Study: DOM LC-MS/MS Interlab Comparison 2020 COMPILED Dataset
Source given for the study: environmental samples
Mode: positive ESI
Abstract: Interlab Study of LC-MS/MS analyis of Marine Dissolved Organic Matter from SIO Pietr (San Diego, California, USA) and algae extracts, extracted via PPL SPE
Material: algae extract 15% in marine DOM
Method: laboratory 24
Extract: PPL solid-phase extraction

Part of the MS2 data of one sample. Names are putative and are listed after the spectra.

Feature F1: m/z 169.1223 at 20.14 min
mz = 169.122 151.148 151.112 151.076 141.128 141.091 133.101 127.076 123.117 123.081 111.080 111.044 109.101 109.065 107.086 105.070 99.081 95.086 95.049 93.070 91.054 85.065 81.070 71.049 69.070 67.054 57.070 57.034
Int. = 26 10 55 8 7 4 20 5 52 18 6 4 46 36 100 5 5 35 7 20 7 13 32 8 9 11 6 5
annotation = [C10H17O2+ (precursor)] - [C10H15O+ loss of H2O] - [C9H17O+ loss of CO] - [C10H13+ loss of 2 H2O] [C7H11O2+ loss of C3H6] [C9H15+ loss of CH2O2] [C8H11O+ loss of C2H6O] [C7H11O+ loss of C3H6O] [C6H7O2+ loss of C4H10] [C8H13+ loss of C2H4O2] [C7H9O+ loss of C3H8O] [C8H11+ loss of C2H6O2] [C8H9+ loss of C2H8O2] [C6H11O+ loss of C4H6O] [C7H11+ loss of C3H6O2] [C6H7O+ loss of C4H10O] [C7H9+ loss of C3H8O2] [C7H7+ loss of C3H10O2] [C5H9O+ loss of C5H8O] [C6H9+ loss of C4H8O2] [C4H7O+ loss of C6H10O] [C5H9+] [C5H7+] [C4H9+] [C3H5O+]
Feature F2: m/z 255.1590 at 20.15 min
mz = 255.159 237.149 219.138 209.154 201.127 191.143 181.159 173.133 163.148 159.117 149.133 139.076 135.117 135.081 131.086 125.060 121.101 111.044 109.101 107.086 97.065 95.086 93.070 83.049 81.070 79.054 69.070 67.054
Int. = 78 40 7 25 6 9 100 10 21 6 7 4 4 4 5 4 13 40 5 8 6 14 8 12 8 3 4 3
annotation = [C14H23O4+ (precursor)] [C14H21O3+ loss of H2O] [C14H19O2+ loss of 2 H2O] [C13H21O2+ loss of CH2O2] [C14H17O+ loss of 3 H2O] [C13H19O+ loss of CH2O2 + H2O] [C12H21O+ loss of C2H2O3] [C13H17+ loss of CH6O4] [C12H19+ loss of C2H4O4] [C12H15+ loss of C2H8O4] [C11H17+] [C8H11O2+] - [C9H11O+] [C10H11+] [C7H9O2+] [C9H13+] [C6H7O2+] [C8H13+] [C8H11+] [C6H9O+] [C7H11+] [C7H9+] [C5H7O+] [C6H9+] - - -
Feature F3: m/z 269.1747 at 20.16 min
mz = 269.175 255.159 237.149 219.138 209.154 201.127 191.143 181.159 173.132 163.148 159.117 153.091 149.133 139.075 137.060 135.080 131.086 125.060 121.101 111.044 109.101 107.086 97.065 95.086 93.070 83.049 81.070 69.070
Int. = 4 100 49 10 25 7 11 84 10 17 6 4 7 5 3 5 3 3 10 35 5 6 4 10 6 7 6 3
annotation = [C15H25O4+ (precursor)] [C14H23O4+ loss of CH2] [C14H21O3+ loss of CH4O] [C14H19O2+ loss of CH6O2] [C13H21O2+ loss of C2H4O2] [C14H17O+ loss of CH8O3] [C13H19O+ loss of C2H6O3] [C12H21O+ loss of C3H4O3] [C13H17+ loss of C2H8O4] [C12H19+] [C12H15+] [C9H13O2+] [C11H17+] [C8H11O2+] - [C9H11O+] - - [C9H13+] [C6H7O2+] [C8H13+] [C8H11+] [C6H9O+] [C7H11+] [C7H9+] [C5H7O+] [C6H9+] -
Feature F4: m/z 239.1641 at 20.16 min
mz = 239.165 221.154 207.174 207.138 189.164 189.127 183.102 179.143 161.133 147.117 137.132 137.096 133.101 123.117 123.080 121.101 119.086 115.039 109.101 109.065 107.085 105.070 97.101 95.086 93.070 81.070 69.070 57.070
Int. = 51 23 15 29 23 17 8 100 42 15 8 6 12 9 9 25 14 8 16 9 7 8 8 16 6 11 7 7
annotation = [C14H23O3+ (precursor)] [C14H21O2+ loss of H2O] - [C13H19O2+ loss of CH4O] - [C13H17O+ loss of CH6O2] [C10H15O3+ loss of C4H8] [C12H19O+ loss of C2H4O2] [C12H17+ loss of C2H6O3] [C11H15+ loss of C3H8O3] [C10H17+] [C9H13O+] [C10H13+] [C9H15+] [C8H11O+] [C9H13+] [C9H11+] - [C8H13+] [C7H9O+] [C8H11+] [C8H9+] [C7H13+] [C7H11+] [C7H9+] [C6H9+] [C5H9+] [C4H9+]
Feature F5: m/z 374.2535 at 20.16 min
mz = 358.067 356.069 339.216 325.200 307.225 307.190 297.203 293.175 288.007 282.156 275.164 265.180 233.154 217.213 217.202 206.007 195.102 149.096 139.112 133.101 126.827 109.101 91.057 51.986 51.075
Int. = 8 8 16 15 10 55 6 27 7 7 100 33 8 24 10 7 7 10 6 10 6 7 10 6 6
annotation = - - [C19H31O5+ loss of H2O + NH3] [C18H29O5+ loss of CH7NO] - [C18H27O4+ loss of CH9NO2] - [C17H25O4+ loss of C2H11NO2] - - [C17H23O3+ loss of C2H13NO3] [C16H25O3+] - - - - [C11H15O3+] [C10H13O+] [C9H15O+] [C10H13+] - [C8H13+] - - -
Feature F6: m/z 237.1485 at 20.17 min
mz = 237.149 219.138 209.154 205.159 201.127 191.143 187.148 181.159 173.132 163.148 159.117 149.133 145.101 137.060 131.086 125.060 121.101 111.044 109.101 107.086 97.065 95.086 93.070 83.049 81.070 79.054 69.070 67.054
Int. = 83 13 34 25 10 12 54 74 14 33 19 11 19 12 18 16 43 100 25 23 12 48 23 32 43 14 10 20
annotation = [C14H21O3+ (precursor)] [C14H19O2+ loss of H2O] [C13H21O2+ loss of CO] - [C14H17O+ loss of 2 H2O] [C13H19O+ loss of CH2O2] - [C12H21O+ loss of C2O2] [C13H17+ loss of CH2O2 + H2O] [C12H19+ loss of C2H2O3] [C12H15+ loss of C2H6O3] [C11H17+ loss of C3H4O3] [C11H13+ loss of C3H8O3] [C8H9O2+] [C10H11+] [C7H9O2+] [C9H13+] [C6H7O2+] [C8H13+] [C8H11+] [C6H9O+] [C7H11+] [C7H9+] [C5H7O+] [C6H9+] [C6H7+] [C5H9+] [C5H7+]
Feature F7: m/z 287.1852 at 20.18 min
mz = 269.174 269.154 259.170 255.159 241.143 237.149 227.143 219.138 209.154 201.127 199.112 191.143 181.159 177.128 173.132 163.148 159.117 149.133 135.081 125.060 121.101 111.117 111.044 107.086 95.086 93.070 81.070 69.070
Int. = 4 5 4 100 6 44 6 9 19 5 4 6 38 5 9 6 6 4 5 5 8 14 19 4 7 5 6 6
annotation = - - - [C14H23O4+ loss of CH4O] [C13H21O4+ loss of C2H6O] [C14H21O3+ loss of CH6O2] - [C14H19O2+ loss of CH8O3] [C13H21O2+ loss of C2H6O3] [C14H17O+ loss of CH10O4] - [C13H19O+ loss of C2H8O4] [C12H21O+] [C12H17O+] [C13H17+] [C12H19+] [C12H15+] [C11H17+] [C9H11O+] [C7H9O2+] [C9H13+] [C8H15+] [C6H7O2+] [C8H11+] [C7H11+] [C7H9+] [C6H9+] [C5H9+]
Feature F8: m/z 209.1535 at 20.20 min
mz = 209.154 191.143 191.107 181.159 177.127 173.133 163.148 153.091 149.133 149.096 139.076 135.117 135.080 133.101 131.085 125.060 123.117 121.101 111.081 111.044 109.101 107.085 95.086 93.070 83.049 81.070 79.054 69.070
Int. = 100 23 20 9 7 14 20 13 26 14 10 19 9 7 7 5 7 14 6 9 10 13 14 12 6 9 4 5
annotation = [C13H21O2+ (precursor)] [C13H19O+ loss of H2O] - [C12H21O+ loss of CO] [C12H17O+ loss of CH4O] [C13H17+ loss of 2 H2O] [C12H19+ loss of CH2O2] [C9H13O2+ loss of C4H8] [C11H17+ loss of C2H4O2] [C10H13O+ loss of C3H8O] [C8H11O2+ loss of C5H10] [C10H15+ loss of C3H6O2] [C9H11O+ loss of C4H10O] [C10H13+ loss of C3H8O2] [C10H11+ loss of C3H10O2] [C7H9O2+ loss of C6H12] [C9H15+ loss of C4H6O2] [C9H13+ loss of C4H8O2] [C7H11O+ loss of C6H10O] [C6H7O2+ loss of C7H14] [C8H13+] [C8H11+] [C7H11+] [C7H9+] [C5H7O+] [C6H9+] [C6H7+] [C5H9+]
Feature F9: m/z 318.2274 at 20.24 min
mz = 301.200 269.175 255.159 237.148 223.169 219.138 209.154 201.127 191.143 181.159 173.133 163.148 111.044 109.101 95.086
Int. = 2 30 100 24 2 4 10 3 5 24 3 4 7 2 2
annotation = - [C15H25O4+ loss of CH7NO] [C14H23O4+ loss of C2H9NO] [C14H21O3+ loss of C2H11NO2] - - [C13H21O2+] - [C13H19O+] [C12H21O+] - [C12H19+] [C6H7O2+] - -
Feature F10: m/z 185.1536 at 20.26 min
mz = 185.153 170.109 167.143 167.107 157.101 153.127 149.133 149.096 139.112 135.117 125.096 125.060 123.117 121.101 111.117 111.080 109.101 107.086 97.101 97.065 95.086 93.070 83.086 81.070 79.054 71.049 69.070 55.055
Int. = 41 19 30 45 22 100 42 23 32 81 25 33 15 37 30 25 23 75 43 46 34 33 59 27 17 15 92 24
annotation = [C11H21O2+ (precursor)] - [C11H19O+ loss of H2O] - - [C10H17O+ loss of CH4O] [C11H17+ loss of 2 H2O] - [C9H15O+ loss of C2H6O] [C10H15+ loss of CH6O2] [C8H13O+ loss of C3H8O] - [C9H15+ loss of C2H6O2] [C9H13+ loss of C2H8O2] [C8H15+ loss of C3H6O2] [C7H11O+ loss of C4H10O] [C8H13+ loss of C3H8O2] [C8H11+ loss of C3H10O2] [C7H13+ loss of C4H8O2] [C6H9O+ loss of C5H12O] [C7H11+ loss of C4H10O2] [C7H9+ loss of C4H12O2] [C6H11+] [C6H9+] [C6H7+] [C4H7O+] [C5H9+] [C4H7+]
Feature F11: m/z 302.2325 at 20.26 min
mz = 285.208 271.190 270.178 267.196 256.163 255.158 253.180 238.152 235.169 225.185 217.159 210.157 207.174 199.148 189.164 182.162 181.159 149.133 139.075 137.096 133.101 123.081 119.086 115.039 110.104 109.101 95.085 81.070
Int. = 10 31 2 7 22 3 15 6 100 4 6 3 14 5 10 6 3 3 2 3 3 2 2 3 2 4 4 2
annotation = - [C15H27O4+ loss of CH5N] - [C16H27O3+ loss of H2O + NH3] - - [C15H25O3+ loss of CH7NO] - [C15H23O2+ loss of CH9NO2] - [C15H21O+ loss of CH11NO3] - [C14H23O+ loss of C2H9NO3] [C15H19+] [C14H21+] - - - - - - - - - - - - -
Feature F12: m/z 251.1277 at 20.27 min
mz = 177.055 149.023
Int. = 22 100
annotation = [C10H9O3+ loss of C4H10O] [C8H5O3+]
Feature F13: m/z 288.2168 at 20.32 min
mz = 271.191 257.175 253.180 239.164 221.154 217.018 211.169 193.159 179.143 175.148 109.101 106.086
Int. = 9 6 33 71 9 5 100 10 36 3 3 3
annotation = [C15H27O4+ loss of NH3] [C14H25O4+ loss of CH5N] [C15H25O3+ loss of H2O + NH3] [C14H23O3+ loss of CH7NO] [C14H21O2+ loss of CH9NO2] - [C13H23O2+ loss of C2H7NO2] [C13H21O+ loss of C2H9NO3] [C12H19O+] - - -
Feature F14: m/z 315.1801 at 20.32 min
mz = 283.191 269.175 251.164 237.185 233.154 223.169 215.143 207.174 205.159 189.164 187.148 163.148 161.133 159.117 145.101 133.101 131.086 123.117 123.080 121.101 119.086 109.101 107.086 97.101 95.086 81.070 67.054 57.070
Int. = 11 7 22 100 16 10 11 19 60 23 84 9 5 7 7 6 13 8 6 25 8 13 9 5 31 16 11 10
annotation = - [C15H25O4+ loss of CH2O2] [C15H23O3+ loss of CH2O2 + H2O] [C15H25O2+ loss of CH2O4] [C15H21O2+ loss of CH6O4] [C14H23O2+ loss of C2H4O4] [C15H19O+] [C14H23O+] [C14H21O+] [C14H21+] [C14H19+] [C12H19+] [C12H17+] [C12H15+] [C11H13+] [C10H13+] [C10H11+] [C9H15+] [C8H11O+] [C9H13+] [C9H11+] [C8H13+] [C8H11+] [C7H13+] [C7H11+] [C6H9+] [C5H7+] [C4H9+]
Feature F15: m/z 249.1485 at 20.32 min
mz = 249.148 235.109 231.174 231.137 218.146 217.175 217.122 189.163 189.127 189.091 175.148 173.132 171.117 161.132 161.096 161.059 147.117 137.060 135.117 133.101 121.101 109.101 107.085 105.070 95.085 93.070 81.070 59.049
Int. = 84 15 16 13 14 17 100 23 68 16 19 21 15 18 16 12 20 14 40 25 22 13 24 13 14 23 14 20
annotation = [C15H21O3+ (precursor)] - - [C15H19O2+ loss of H2O] - - [C14H17O2+ loss of CH4O] - [C13H17O+ loss of C2H4O2] [C12H13O2+ loss of C3H8O] [C13H19+ loss of C2H2O3] [C13H17+ loss of C2H4O3] [C13H15+ loss of C2H6O3] [C12H17+ loss of C3H4O3] [C11H13O+ loss of C4H8O2] [C10H9O2+ loss of C5H12O] [C11H15+] [C8H9O2+] [C10H15+] [C10H13+] [C9H13+] [C8H13+] [C8H11+] [C8H9+] [C7H11+] [C7H9+] [C6H9+] [C3H7O+]
Feature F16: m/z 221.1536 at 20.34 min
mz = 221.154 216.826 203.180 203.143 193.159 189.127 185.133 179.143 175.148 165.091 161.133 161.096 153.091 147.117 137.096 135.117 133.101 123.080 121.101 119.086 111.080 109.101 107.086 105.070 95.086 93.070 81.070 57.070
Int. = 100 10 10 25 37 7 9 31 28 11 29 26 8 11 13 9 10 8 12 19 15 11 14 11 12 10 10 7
annotation = [C14H21O2+ (precursor)] - - [C14H19O+ loss of H2O] [C13H21O+ loss of CO] [C13H17O+ loss of CH4O] [C14H17+ loss of 2 H2O] [C12H19O+ loss of C2H2O] [C13H19+ loss of CH2O2] [C10H13O2+ loss of C4H8] [C12H17+ loss of C2H4O2] [C11H13O+ loss of C3H8O] [C9H13O2+ loss of C5H8] [C11H15+ loss of C3H6O2] [C9H13O+ loss of C5H8O] [C10H15+ loss of C4H6O2] [C10H13+ loss of C4H8O2] [C8H11O+ loss of C6H10O] [C9H13+] [C9H11+] [C7H11O+] [C8H13+] [C8H11+] [C8H9+] [C7H11+] [C7H9+] [C6H9+] [C4H9+]
Feature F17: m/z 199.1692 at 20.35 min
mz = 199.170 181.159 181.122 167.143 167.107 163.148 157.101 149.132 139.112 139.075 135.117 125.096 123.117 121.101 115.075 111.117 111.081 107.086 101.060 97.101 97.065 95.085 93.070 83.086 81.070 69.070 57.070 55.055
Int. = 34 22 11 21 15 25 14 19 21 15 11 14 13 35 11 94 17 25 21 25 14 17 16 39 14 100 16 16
annotation = [C12H23O2+ (precursor)] [C12H21O+ loss of H2O] - [C11H19O+ loss of CH4O] - [C12H19+ loss of 2 H2O] - [C11H17+ loss of CH6O2] [C9H15O+ loss of C3H8O] - [C10H15+ loss of C2H8O2] [C8H13O+ loss of C4H10O] [C9H15+ loss of C3H8O2] [C9H13+ loss of C3H10O2] [C6H11O2+ loss of C6H12] [C8H15+ loss of C4H8O2] [C7H11O+ loss of C5H12O] [C8H11+ loss of C4H12O2] [C5H9O2+ loss of C7H14] [C7H13+] [C6H9O+] [C7H11+] [C7H9+] [C6H11+] [C6H9+] [C5H9+] [C4H9+] [C4H7+]
Feature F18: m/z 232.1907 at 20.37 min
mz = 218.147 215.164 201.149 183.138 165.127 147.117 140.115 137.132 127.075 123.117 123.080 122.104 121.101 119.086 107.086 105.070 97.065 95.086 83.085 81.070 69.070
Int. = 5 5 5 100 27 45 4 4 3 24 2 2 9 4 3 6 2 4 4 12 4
annotation = - [C12H23O3+ loss of NH3] [C11H21O3+ loss of CH5N] [C11H19O2+ loss of CH7NO] [C11H17O+ loss of CH9NO2] [C11H15+ loss of CH11NO3] - [C10H17+ loss of C2H9NO3] - [C9H15+] - - [C9H13+] [C9H11+] - [C8H9+] - - - [C6H9+] -
Feature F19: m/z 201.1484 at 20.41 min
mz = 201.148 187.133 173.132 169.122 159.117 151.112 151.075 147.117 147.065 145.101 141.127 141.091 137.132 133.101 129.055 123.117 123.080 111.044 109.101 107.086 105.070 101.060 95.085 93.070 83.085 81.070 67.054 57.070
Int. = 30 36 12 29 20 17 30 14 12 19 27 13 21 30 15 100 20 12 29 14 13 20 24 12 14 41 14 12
annotation = [C11H21O3+ (precursor)] [C10H19O3+ loss of CH2] - [C10H17O2+ loss of CH4O] - [C10H15O+ loss of CH6O2] - [C11H15+ loss of 3 H2O] - - [C9H17O+ loss of C2H4O2] [C8H13O2+ loss of C3H8O] [C10H17+ loss of CH2O2 + H2O] [C10H13+ loss of CH8O3] [C6H9O3+ loss of C5H12] [C9H15+ loss of C2H6O3] [C8H11O+ loss of C3H10O2] - [C8H13+ loss of C3H8O3] [C8H11+ loss of C3H10O3] [C8H9+ loss of C3H12O3] [C5H9O2+] [C7H11+] [C7H9+] [C6H11+] [C6H9+] [C5H7+] [C4H9+]
Feature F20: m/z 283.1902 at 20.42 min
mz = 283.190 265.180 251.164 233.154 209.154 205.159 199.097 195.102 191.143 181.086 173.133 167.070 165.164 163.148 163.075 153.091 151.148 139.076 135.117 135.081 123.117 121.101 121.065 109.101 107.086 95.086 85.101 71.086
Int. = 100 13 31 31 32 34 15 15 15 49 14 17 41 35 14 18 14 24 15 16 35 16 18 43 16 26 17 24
annotation = [C16H27O4+ (precursor)] [C16H25O3+ loss of H2O] [C15H23O3+ loss of CH4O] [C15H21O2+ loss of CH6O2] [C13H21O2+ loss of C3H6O2] [C14H21O+ loss of C2H6O3] [C10H15O4+ loss of C6H12] [C11H15O3+ loss of C5H12O] [C13H19O+ loss of C3H8O3] [C10H13O3+] [C13H17+] [C9H11O3+] [C12H21+] [C12H19+] - [C9H13O2+] [C11H19+] [C8H11O2+] [C10H15+] [C9H11O+] [C9H15+] [C9H13+] [C8H9O+] [C8H13+] [C8H11+] [C7H11+] [C6H13+] [C5H11+]
Feature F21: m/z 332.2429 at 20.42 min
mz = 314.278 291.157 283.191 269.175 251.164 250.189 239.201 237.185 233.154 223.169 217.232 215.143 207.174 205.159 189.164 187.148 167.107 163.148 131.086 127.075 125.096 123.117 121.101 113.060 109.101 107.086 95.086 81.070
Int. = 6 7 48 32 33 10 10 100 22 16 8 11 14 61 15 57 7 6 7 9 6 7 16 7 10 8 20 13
annotation = - - [C16H27O4+ loss of CH7NO] [C15H25O4+ loss of C2H9NO] [C15H23O3+ loss of C2H11NO2] - [C15H27O2+ loss of C2H7NO3] [C15H25O2+ loss of C2H9NO3] [C15H21O2+ loss of C2H13NO3] [C14H23O2+] - [C15H19O+] [C14H23O+] [C14H21O+] [C14H21+] [C14H19+] [C10H15O2+] [C12H19+] [C10H11+] [C7H11O2+] [C8H13O+] [C9H15+] [C9H13+] [C6H9O2+] [C8H13+] [C8H11+] [C7H11+] [C6H9+]
Feature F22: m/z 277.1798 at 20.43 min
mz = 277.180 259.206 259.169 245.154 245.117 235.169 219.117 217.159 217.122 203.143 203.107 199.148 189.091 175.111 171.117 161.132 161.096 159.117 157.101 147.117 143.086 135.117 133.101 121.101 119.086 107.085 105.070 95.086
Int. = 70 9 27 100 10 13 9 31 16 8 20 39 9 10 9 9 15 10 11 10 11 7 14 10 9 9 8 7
annotation = [C17H25O3+ (precursor)] - [C17H23O2+ loss of H2O] [C16H21O2+ loss of CH4O] - [C15H23O2+ loss of C2H2O] - [C15H21O+ loss of C2H4O2] [C14H17O2+ loss of C3H8O] [C14H19O+ loss of C3H6O2] [C13H15O2+ loss of C4H10O] [C15H19+ loss of C2H6O3] [C12H13O2+ loss of C5H12O] [C12H15O+] [C13H15+] [C12H17+] [C11H13O+] [C12H15+] [C12H13+] [C11H15+] [C11H11+] [C10H15+] [C10H13+] [C9H13+] [C9H11+] [C8H11+] [C8H9+] [C7H11+]

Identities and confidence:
F1 (169.1223): The ion is C10H17O2+.
F2 (255.1590): The ion is C14H23O4+.
F3 (269.1747): The ion is C15H25O4+.
F4 (239.1641): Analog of Methyl jasmonate (CCC=CCC1C(=O)CCC1CC(=O)OC); mass difference +14.0157, +CH2. (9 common, 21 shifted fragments) Likely C14H22O3, observed as [M+H]+. The formula is firmer than the structure.
F5 (374.2535): C19H36NO6+; most likely C19H32O6 as [M+NH4]+. No structure assigned.
F6 (237.1485): The ion is C14H21O3+.
F7 (287.1852): C15H27O5+; most likely C15H26O5 as [M+H]+. No structure assigned.
Candidates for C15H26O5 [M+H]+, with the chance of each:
COC(=O)CCC(=O)CCCCCCCCCC(=O)O (in silico) 0.06
4-oxopentadecanedioic acid, O=C(O)CCCCCCCCCCC(=O)CCC(=O)O 0.04
none of these 0.90
F8 (209.1535): The ion is C13H21O2+.
F9 (318.2274): The ion is C16H32NO5+.
F10 (185.1536): C11H21O2+; most likely C11H20O2 as [M+H]+. No structure assigned.
F11 (302.2325): C16H32NO4+; most likely C16H28O4 as [M+NH4]+. No structure assigned.
F12 (251.1277): C14H19O4+; most likely C14H18O4 as [M+H]+. No structure assigned. Likely class: Benzene and substituted derivatives.
Candidates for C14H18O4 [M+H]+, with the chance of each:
2-O-butyl 1-O-ethyl benzene-1,2-dicarboxylate, CCCCOC(=O)c1ccccc1C(=O)OCC 0.15
none of these 0.85
F13 (288.2168): The ion is C15H30NO4+.
F14 (315.1801): The ion is C16H27O6+.
F15 (249.1485): The ion is C15H21O3+.
F16 (221.1536): The ion is C14H21O2+.
F17 (199.1692): The ion is C12H23O2+.
F18 (232.1907): The ion is C12H26NO3+. Likely class: Fatty Acyls.
F19 (201.1484): The ion is C11H21O3+.
F20 (283.1902): Tentative composition C16H27O4+.
F21 (332.2429): The ion is C17H34NO5+.
F22 (277.1798): The ion is C17H25O3+.
